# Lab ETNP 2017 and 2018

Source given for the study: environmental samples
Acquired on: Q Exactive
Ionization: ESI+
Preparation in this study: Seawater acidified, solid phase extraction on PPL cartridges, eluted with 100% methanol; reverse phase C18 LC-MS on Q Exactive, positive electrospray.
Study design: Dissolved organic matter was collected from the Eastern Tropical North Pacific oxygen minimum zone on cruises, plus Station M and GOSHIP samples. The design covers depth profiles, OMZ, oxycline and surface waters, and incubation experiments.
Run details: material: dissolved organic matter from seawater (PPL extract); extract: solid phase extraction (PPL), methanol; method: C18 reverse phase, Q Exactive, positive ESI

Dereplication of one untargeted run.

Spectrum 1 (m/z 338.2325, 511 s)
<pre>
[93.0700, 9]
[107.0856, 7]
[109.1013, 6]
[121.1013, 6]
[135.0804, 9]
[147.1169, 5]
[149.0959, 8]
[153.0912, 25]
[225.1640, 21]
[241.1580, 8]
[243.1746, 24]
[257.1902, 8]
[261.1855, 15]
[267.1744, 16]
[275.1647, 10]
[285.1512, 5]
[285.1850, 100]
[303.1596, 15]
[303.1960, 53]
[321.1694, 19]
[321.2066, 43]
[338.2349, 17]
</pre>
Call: Level 3: related to the [M+NH4]+ ion of Isolactarorufin, CC1(C)CC2C(C1)C(C)(O)C13CC1(COC3=O)C2O, with +C4H6 (+54.0470 Da). Formula C19H28O4, [M+NH4]+. The scaffold is a hypothesis.
Assigned peaks: 93.0700 = C7H9+; 107.0856 = C8H11+; 109.1013 = C8H13+; 147.1169 = C11H15+; 149.0959 = C10H13O+; 225.1640 = C17H21+; 243.1746 = C17H23O+ (loss of C2H9NO3); 257.1902 = C18H25O+ (loss of CH7NO3); 267.1744 = C19H23O+ (loss of H9NO3); 285.1850 = C19H25O2+ (loss of 2 H2O + NH3); 303.1960 = C19H27O3+ (loss of H2O + NH3); 321.2066 = C19H29O4+ (loss of NH3); 338.2349 = C19H32NO4+ precursor

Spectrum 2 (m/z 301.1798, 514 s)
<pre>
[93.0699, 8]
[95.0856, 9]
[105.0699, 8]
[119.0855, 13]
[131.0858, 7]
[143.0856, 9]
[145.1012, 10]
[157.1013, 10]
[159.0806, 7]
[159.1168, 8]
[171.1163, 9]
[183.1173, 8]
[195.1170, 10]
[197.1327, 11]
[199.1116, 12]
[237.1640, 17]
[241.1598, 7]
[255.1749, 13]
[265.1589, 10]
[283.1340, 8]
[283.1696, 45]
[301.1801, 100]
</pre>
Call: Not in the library, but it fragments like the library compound (CC1=CC(=O)CC2C1CCC(C)C21COC(c2ccoc2)C1=O) offset by -13.9793 = +H2 -O. So [M+H]+ of C19H24O3. The scaffold is a hypothesis.
Assigned peaks: 93.0699 = C7H9+; 95.0856 = C7H11+; 105.0699 = C8H9+; 119.0855 = C9H11+; 131.0858 = C10H11+; 143.0856 = C11H11+; 157.1013 = C12H13+; 159.0806 = C11H11O+; 159.1168 = C12H15+; 171.1163 = C13H15+; 183.1173 = C14H15+; 195.1170 = C15H15+; 197.1327 = C15H17+; 199.1116 = C14H15O+; 237.1640 = C18H21+ (loss of CH2O2 + H2O); 241.1598 = C17H21O+ (loss of C2H4O2); 255.1749 = C18H23O+ (loss of CH2O2); 283.1696 = C19H23O2+ (loss of H2O); 301.1801 = C19H25O3+ precursor

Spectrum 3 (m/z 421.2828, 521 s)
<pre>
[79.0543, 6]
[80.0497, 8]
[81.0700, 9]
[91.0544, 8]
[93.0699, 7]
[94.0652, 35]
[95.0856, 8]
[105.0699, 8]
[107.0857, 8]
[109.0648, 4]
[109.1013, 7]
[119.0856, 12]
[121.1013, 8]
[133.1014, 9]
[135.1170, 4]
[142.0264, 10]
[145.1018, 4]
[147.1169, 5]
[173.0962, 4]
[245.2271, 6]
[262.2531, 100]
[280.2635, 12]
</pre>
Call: C20H42N2O5P+; most likely C20H41N2O5P as [M+H]+. No structure assigned.
Assigned peaks: 79.0543 = C6H7+; 80.0497 = C5H6N+; 81.0700 = C6H9+; 91.0544 = C7H7+; 93.0699 = C7H9+; 94.0652 = C6H8N+; 95.0856 = C7H11+; 105.0699 = C8H9+; 107.0857 = C8H11+; 109.0648 = C7H9O+; 109.1013 = C8H13+; 119.0856 = C9H11+; 135.1170 = C10H15+; 142.0264 = C2H9NO4P+; 147.1169 = C11H15+; 173.0962 = C12H13O+; 245.2271 = C18H29+; 262.2531 = C18H32N+; 280.2635 = C18H34NO+
Chance of each structure for C20H41N2O5P [M+H]+: CCCCCCCCCC=CCCC=CC(O)C(N)COP(=O)(O)OCCN (in silico) 0.16; other 0.84

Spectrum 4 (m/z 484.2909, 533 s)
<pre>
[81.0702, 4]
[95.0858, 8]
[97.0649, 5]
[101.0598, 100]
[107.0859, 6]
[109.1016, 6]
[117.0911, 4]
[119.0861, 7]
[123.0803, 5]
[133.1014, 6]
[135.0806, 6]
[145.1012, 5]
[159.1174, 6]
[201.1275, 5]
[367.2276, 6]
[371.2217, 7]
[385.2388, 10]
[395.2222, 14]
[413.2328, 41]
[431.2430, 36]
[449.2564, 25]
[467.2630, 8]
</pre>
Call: C25H42NO8+; most likely C25H38O8 as [M+NH4]+. No structure assigned.
Assigned peaks: 81.0702 = C6H9+; 95.0858 = C7H11+; 97.0649 = C6H9O+; 101.0598 = C5H9O2+; 107.0859 = C8H11+; 109.1016 = C8H13+; 117.0911 = C6H13O2+; 119.0861 = C9H11+; 159.1174 = C12H15+; 201.1275 = C14H17O+; 367.2276 = C24H31O3+; 371.2217 = C23H31O4+; 395.2222 = C25H31O4+ (loss of H11NO4); 413.2328 = C25H33O5+ (loss of H9NO3); 431.2430 = C25H35O6+ (loss of 2 H2O + NH3); 467.2630 = C25H39O8+ (loss of NH3)

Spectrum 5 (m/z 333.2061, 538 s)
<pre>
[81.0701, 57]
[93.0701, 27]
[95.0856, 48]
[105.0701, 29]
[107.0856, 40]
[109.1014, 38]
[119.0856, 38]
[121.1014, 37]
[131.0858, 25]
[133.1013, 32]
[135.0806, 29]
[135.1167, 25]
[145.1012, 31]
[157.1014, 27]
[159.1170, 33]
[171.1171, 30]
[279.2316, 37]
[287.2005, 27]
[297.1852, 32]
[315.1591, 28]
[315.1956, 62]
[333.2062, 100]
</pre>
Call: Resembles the [M+H-2H2O]+ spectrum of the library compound (CC1CCC2(CO)C(C(=O)O)=CCCC2C1(C)CCC(CO)CCO, m/z 319.2268); the precursor differs by +O -H2. That gives C20H29O4+. The scaffold is a hypothesis.
Assigned peaks: 81.0701 = C6H9+; 93.0701 = C7H9+; 95.0856 = C7H11+; 105.0701 = C8H9+; 107.0856 = C8H11+; 109.1014 = C8H13+; 119.0856 = C9H11+; 131.0858 = C10H11+; 135.1167 = C10H15+; 157.1014 = C12H13+; 159.1170 = C12H15+; 171.1171 = C13H15+; 287.2005 = C19H27O2+ (loss of CH2O2); 297.1852 = C20H25O2+ (loss of 2 H2O); 315.1956 = C20H27O3+ (loss of H2O); 333.2062 = C20H29O4+ precursor
